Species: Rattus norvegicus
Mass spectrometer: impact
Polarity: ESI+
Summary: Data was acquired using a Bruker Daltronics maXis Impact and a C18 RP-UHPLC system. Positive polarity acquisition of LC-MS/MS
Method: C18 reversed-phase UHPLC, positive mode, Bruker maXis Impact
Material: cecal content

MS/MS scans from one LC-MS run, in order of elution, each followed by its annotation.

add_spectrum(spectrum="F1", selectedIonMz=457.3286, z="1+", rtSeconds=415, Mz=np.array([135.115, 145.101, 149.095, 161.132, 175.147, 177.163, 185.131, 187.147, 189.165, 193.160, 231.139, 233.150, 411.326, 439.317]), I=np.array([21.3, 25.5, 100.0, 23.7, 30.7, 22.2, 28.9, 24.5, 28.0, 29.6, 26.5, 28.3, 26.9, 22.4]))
Likely formula C29H44O4 ([M+H]+, ion C29H45O4+).
Peak assignments: m/z 145.101 C11H13+; m/z 149.095 C10H13O+; m/z 161.132 C12H17+; m/z 175.147 C13H19+; m/z 177.163 C13H21+; m/z 185.131 C14H17+; m/z 187.147 C14H19+; m/z 411.326 C28H43O2+ loss of CH2O2; m/z 439.317 C29H43O3+ loss of H2O
Possible structures for C29H44O4 [M+H]+ (probability): 30-Norhederagenin, C=C1CCC2(C(=O)O)CCC3(C)C(=CCC4C5(C)CCC(O)C(C)(CO)C5CCC43C)C2C1 (0.11); CC(C)=CCCC1=C2C(CC3(C)C2CC(O)C2C4(C)CCC(O)C(C)C4CCC23C)OC1=O (0.04); none of these (0.85)

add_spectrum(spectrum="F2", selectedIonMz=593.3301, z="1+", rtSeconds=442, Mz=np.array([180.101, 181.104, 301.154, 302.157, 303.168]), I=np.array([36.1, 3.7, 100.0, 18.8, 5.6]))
Composition C33H45N4O6+; not identified further.
Peak assignments: m/z 180.101 C10H14NO2+; m/z 301.154 C17H21N2O3+; m/z 303.168 C17H23N2O3+

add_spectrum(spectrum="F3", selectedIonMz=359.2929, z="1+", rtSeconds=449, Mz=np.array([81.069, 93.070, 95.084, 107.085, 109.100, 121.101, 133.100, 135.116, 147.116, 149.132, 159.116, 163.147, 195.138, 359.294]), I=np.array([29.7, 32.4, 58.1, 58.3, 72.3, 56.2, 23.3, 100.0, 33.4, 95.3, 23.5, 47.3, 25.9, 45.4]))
Composition C24H39O2+; not identified further. Class: Steroids and steroid derivatives.
Peak assignments: m/z 81.069 C6H9+; m/z 93.070 C7H9+; m/z 107.085 C8H11+; m/z 109.100 C8H13+; m/z 121.101 C9H13+; m/z 133.100 C10H13+; m/z 135.116 C10H15+; m/z 147.116 C11H15+; m/z 149.132 C11H17+; m/z 159.116 C12H15+; m/z 163.147 C12H19+; m/z 195.138 C12H19O2+; m/z 359.294 precursor

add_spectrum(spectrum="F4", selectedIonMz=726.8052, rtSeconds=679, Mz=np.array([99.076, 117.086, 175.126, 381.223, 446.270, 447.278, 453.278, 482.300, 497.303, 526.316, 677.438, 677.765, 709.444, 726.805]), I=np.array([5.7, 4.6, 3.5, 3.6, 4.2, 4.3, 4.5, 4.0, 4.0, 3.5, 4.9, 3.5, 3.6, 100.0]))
Unassigned.

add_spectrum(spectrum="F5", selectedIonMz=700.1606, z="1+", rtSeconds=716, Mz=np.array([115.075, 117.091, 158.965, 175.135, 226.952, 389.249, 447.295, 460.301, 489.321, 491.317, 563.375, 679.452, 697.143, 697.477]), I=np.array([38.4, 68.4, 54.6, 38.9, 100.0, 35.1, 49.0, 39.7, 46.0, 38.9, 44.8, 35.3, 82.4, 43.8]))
C34H39BrF3KNO4+ fits the precursor and fragments; [M+K]+ of C34H39BrF3NO4. Structure not assigned.
Peak assignments: m/z 115.075 C6H11O2+; m/z 117.091 C6H13O2+; m/z 158.965 C4H2F2KO2+; m/z 460.301 C31H39FNO+
